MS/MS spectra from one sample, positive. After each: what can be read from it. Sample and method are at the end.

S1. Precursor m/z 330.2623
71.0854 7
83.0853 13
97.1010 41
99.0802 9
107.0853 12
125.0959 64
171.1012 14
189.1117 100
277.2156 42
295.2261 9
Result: C18H36NO4+; most likely C18H32O4 as [M+NH4]+. No structure assigned. Observed at 5.6 min.
Fragment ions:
71.0854 C5H11+
83.0853 C6H11+
97.1010 C7H13+
99.0802 C6H11O+
107.0853 C8H11+
125.0959 C8H13O+
171.1012 C9H15O3+
189.1117 C9H17O4+
277.2156 C18H29O2+ loss of 2 H2O + NH3
295.2261 C18H31O3+ loss of H2O + NH3

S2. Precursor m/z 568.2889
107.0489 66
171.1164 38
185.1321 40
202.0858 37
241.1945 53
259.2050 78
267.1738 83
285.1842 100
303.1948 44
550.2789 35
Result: Precursor ion composition C32H42NO8+; no structure assigned. Observed at 5.7 min.
Fragment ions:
107.0489 C7H7O+
171.1164 C13H15+
185.1321 C14H17+
202.0858 C12H12NO2+
241.1945 C18H25+
259.2050 C18H27O+
267.1738 C19H23O+
285.1842 C19H25O2+
303.1948 C19H27O3+
550.2789 C32H40NO7+ loss of H2O

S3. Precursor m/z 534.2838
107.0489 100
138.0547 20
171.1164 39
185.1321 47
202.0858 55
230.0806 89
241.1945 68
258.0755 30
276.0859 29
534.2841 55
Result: Ion formula C32H40NO6+; adduct and structure open. Observed at 5.7 min.
Fragment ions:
107.0489 C7H7O+
138.0547 C7H8NO2+
171.1164 C13H15+
185.1321 C14H17+
202.0858 C12H12NO2+
230.0806 C13H12NO3+
241.1945 C18H25+
258.0755 C14H12NO4+
276.0859 C14H14NO5+
534.2841 precursor

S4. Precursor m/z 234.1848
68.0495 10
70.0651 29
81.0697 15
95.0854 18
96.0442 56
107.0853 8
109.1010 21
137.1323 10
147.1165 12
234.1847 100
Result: C15H24NO+; most likely C15H23NO as [M+H]+. No structure assigned. Observed at 5.5 min.
Fragment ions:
68.0495 C4H6N+
70.0651 C4H8N+
81.0697 C6H9+
95.0854 C7H11+
96.0442 C5H6NO+
107.0853 C8H11+
109.1010 C8H13+
137.1323 C10H17+ loss of C5H7NO
147.1165 C11H15+ loss of C4H9NO
234.1847 precursor

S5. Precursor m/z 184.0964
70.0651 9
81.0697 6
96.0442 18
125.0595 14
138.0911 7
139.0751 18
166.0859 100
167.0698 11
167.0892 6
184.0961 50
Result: C9H14NO3+; most likely C9H13NO3 as [M+H]+. No structure assigned. Observed at 5.5 min.
Structure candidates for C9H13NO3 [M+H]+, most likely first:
3-Aipta, CC(=O)C1=C(O)C(C(C)C)NC1=O 0.16
none of these 0.84
Fragment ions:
70.0651 C4H8N+
81.0697 C6H9+
96.0442 C5H6NO+ loss of C4H8O2
125.0595 C7H9O2+ loss of C2H5NO
138.0911 C8H12NO+ loss of CH2O2
139.0751 C8H11O2+ loss of CH3NO
166.0859 C9H12NO2+ loss of H2O
167.0698 C9H11O3+ loss of NH3
184.0961 precursor

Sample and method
Study organism: Alternaria
Instrument: Q Exactive
Extract: ethyl acetate
Method: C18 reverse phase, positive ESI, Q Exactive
Material: fungal culture extract
Time: 3 weeks
Study: Chemical and Genetic Fungal Diversity
Repository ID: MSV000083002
